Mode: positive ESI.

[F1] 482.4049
- top, over 50%: 89.0603, 283.1753
- high, 20 to 50%: 301.8058, 133.0868
- mid, 5 to 20%: 177.1134, 363.7352, 113.0602 [C6H9O2+]
Likely formula C25H52O7 ([M+NH4]+, ion C25H56NO7+). Likely class: Organooxygen compounds. RT = 466 s Energy setting: 40.
Chance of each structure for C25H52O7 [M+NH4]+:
- CCCCCCCCCCCCCOCCOCCOCCOCCOCCOCCO (28%)
- CCCCCCCCCCCC(C)OCCOCCOCCOCCOCCOCCO (in silico) (6%)
- none of these (66%)

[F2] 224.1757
- top, over 50%: 224.1763 [precursor], 207.1496 [C12H19N2O+ loss of NH3]
- mid, 5 to 20%: 96.0693, 179.1552 [C11H19N2+ loss of CH3NO], 109.0770 [C6H9N2+ loss of C6H13NO], 95.0614 [C5H7N2+ loss of C7H15NO], 80.9486, 207.1705, 67.0552 [C5H7+ loss of C7H15N3O]
- low, up to 5%: 79.9001, 185.9346
Composition C12H22N3O+; not identified further. RT = 459 s Energy setting: 40.

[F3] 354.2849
- top, over 50%: 103.0759 [C5H11O2+]
- high, 20 to 50%: 59.0500 [C3H7O+]
- mid, 5 to 20%: 87.0448 [C4H7O2+], 57.0708 [C4H9+]
- low, up to 5%: 175.1332 [C9H19O3+ loss of C8H21NO3], 119.0712, 301.7876, 163.1341, 101.0971, 55.0553, 89.0607, 83.0865
Likely formula C17H36O6 ([M+NH4]+, ion C17H40NO6+). Likely class: Organooxygen compounds. RT = 471 s Energy setting: 40.
Chance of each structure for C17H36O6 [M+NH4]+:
- CCCCOCCOCCOCOCCOCCOCCCC (38%)
- none of these (62%)

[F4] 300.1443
- top, over 50%: 300.1449 [precursor]
- high, 20 to 50%: 106.0658 [C7H8N+ loss of C7H14O6]
- mid, 5 to 20%: 93.0580 [C6H7N+•], 282.1352 [C14H20NO5+ loss of H2O]
- low, up to 5%: 232.0894, 283.1774, 78.0452, 133.0865 [C6H13O3+ loss of C8H9NO3]
C14H22NO6+ fits the precursor and fragments; [M+H]+ of C14H21NO6. Structure not assigned. RT = 460 s Energy setting: 40.

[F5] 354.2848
- top, over 50%: 103.0760 [C5H11O2+]
- high, 20 to 50%: 59.0500 [C3H7O+]
- mid, 5 to 20%: 87.0448 [C4H7O2+], 57.0708 [C4H9+]
- low, up to 5%: 55.0552 [C4H7+], 301.8030, 119.0711, 89.0606, 175.1331, 163.1332, 101.0968, 107.0711, 354.2860 [precursor]
Likely formula C17H36O6 ([M+NH4]+, ion C17H40NO6+). RT = 467 s Energy setting: 40.
Chance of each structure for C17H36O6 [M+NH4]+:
- CCCCOCCOCCOCOCCOCCOCCCC (38%)
- none of these (62%)

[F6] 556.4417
- top, over 50%: 89.0606 [C4H9O2+], 133.0864 [C6H13O3+], 301.7994
- high, 20 to 50%: 371.2261, 366.0152, 88.1131
Composition C28H62NO9+; not identified further. Likely class: Organooxygen compounds. RT = 463 s Energy setting: 40.

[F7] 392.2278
- top, over 50%: 113.0602 [C6H9O2+]
- mid, 5 to 20%: 69.0344 [C4H5O+]
- low, up to 5%: 149.0235, 150.0268
Likely formula C18H30O8 ([M+NH4]+, ion C18H34NO8+). RT = 473 s Energy setting: 40.
Chance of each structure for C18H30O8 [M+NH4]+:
- C=C(C)C(=O)OCCOCCOCCOCCOCCOC(=O)C(=C)C (53%)
- none of these (47%)

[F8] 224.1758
- top, over 50%: 224.1761 [precursor], 207.1496 [C12H19N2O+ loss of NH3]
- mid, 5 to 20%: 179.1549 [C11H19N2+ loss of CH3NO], 96.0690, 80.9488, 95.0614 [C5H7N2+ loss of C7H15NO], 109.0766 [C6H9N2+ loss of C6H13NO]
- low, up to 5%: 107.9672, 152.1424, 95.0865 [C7H11+ loss of C5H11N3O]
Composition C12H22N3O+; not identified further. RT = 468 s Energy setting: 40.

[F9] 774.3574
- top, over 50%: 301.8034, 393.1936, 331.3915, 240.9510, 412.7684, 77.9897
Unknown. RT = 466 s Energy setting: 40.

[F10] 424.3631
- top, over 50%: 88.1128
- high, 20 to 50%: 301.7863, 239.1497 [C10H23O6+ loss of C12H27N]
- mid, 5 to 20%: 89.0608, 133.0874, 80.9492, 299.0513, 336.9511, 103.8820, 196.1262
Composition C22H50NO6+; not identified further. Likely class: Organooxygen compounds. RT = 467 s Energy setting: 40.

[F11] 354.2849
- top, over 50%: 103.0760 [C5H11O2+]
- high, 20 to 50%: 59.0501 [C3H7O+]
- mid, 5 to 20%: 87.0449 [C4H7O2+], 57.0710 [C4H9+]
- low, up to 5%: 301.7921, 175.1335, 55.0553, 119.0712, 89.0605, 163.1336, 101.0969, 107.0711, 124.9836, 93.0089, 109.9412
Likely formula C17H36O6 ([M+NH4]+, ion C17H40NO6+). Likely class: Organooxygen compounds. RT = 475 s Energy setting: 40.
Chance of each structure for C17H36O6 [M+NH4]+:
- CCCCOCCOCCOCOCCOCCOCCCC (38%)
- none of these (62%)

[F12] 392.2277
- top, over 50%: 113.0602 [C6H9O2+]
- mid, 5 to 20%: 69.0344 [C4H5O+]
- low, up to 5%: 149.0236, 150.0273
Likely formula C18H30O8 ([M+NH4]+, ion C18H34NO8+). RT = 469 s Energy setting: 40.
Chance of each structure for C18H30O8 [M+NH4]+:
- C=C(C)C(=O)OCCOCCOCCOCCOCCOC(=O)C(=C)C (53%)
- none of these (47%)

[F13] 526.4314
- top, over 50%: 89.0604, 327.2032 [C14H31O8+ loss of C13H29N], 133.0864
- mid, 5 to 20%: 177.1124, 301.7956, 461.7326, 324.7277, 227.1936
Likely formula C27H56O8 ([M+NH4]+, ion C27H60NO8+). Likely class: Organooxygen compounds. RT = 464 s Energy setting: 40.
Chance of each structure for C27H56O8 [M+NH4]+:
- CCCCCCCCCCCCCOCCOCCOCCOCCOCCOCCOCCO (19%)
- CCCCCCCCCCCC(C)OCCOCCOCCOCCOCCOCCOCCO (in silico) (10%)
- none of these (71%)

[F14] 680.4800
- top, over 50%: 88.1128, 439.2034, 327.0781, 495.2676 [C30H40O4P+ loss of C12H27N]
- high, 20 to 50%: 383.1413, 607.3929 [C38H56O4P+ loss of C4H11N], 57.0709 [C4H9+], 663.4532
- mid, 5 to 20%: 551.3266, 301.8048, 251.0462, 206.2294, 151.9334, 391.1200, 102.1283, 83.0150, 148.9271, 108.9068
Composition C42H67NO4P+; not identified further. Another ion of the same compound would help confirm this. RT = 462 s Energy setting: 40.

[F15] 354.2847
- top, over 50%: 103.0760 [C5H11O2+]
- high, 20 to 50%: 59.0501 [C3H7O+]
- mid, 5 to 20%: 87.0448 [C4H7O2+], 57.0708 [C4H9+]
- low, up to 5%: 175.1333, 55.0552, 163.1334, 119.0709, 101.0967, 89.0605, 301.7788, 301.8139, 251.9171
Likely formula C17H36O6 ([M+NH4]+, ion C17H40NO6+). Likely class: Organooxygen compounds. RT = 462 s Energy setting: 40.
Chance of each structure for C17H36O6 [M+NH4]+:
- CCCCOCCOCCOCOCCOCCOCCCC (38%)
- none of these (62%)

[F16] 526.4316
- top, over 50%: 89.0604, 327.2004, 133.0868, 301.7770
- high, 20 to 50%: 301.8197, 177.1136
Likely formula C27H56O8 ([M+NH4]+, ion C27H60NO8+). Likely class: Organooxygen compounds. RT = 468 s Energy setting: 40.
Chance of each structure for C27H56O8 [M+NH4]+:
- CCCCCCCCCCCCCOCCOCCOCCOCCOCCOCCOCCO (19%)
- CCCCCCCCCCCC(C)OCCOCCOCCOCCOCCOCCOCCO (in silico) (10%)
- none of these (71%)

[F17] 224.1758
- top, over 50%: 224.1766 [precursor], 207.1497 [C12H19N2O+ loss of NH3]
- mid, 5 to 20%: 96.0693, 179.1553 [C11H19N2+ loss of CH3NO], 95.0612 [C5H7N2+ loss of C7H15NO]
- low, up to 5%: 81.0711 [C6H9+ loss of C6H13N3O], 216.2082, 80.9488, 109.0769 [C6H9N2+ loss of C6H13NO], 67.0549 [C5H7+ loss of C7H15N3O], 128.1477, 59.9813
Composition C12H22N3O+; not identified further. RT = 473 s Energy setting: 40.

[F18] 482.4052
- top, over 50%: 89.0602, 283.1762 [C12H27O7+ loss of C13H29N], 133.0861
- mid, 5 to 20%: 301.7982, 177.1126, 113.0610 [C6H9O2+], 231.1504, 431.0600, 71.0301
Likely formula C25H52O7 ([M+NH4]+, ion C25H56NO7+). Likely class: Organooxygen compounds. RT = 471 s Energy setting: 40.
Chance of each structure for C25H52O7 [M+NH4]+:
- CCCCCCCCCCCCCOCCOCCOCCOCCOCCOCCO (28%)
- CCCCCCCCCCCC(C)OCCOCCOCCOCCOCCOCCO (in silico) (6%)
- none of these (66%)

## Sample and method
Instrument: Thermo Q Exactive HF hybrid Orbitrap
Run type: blank
Study: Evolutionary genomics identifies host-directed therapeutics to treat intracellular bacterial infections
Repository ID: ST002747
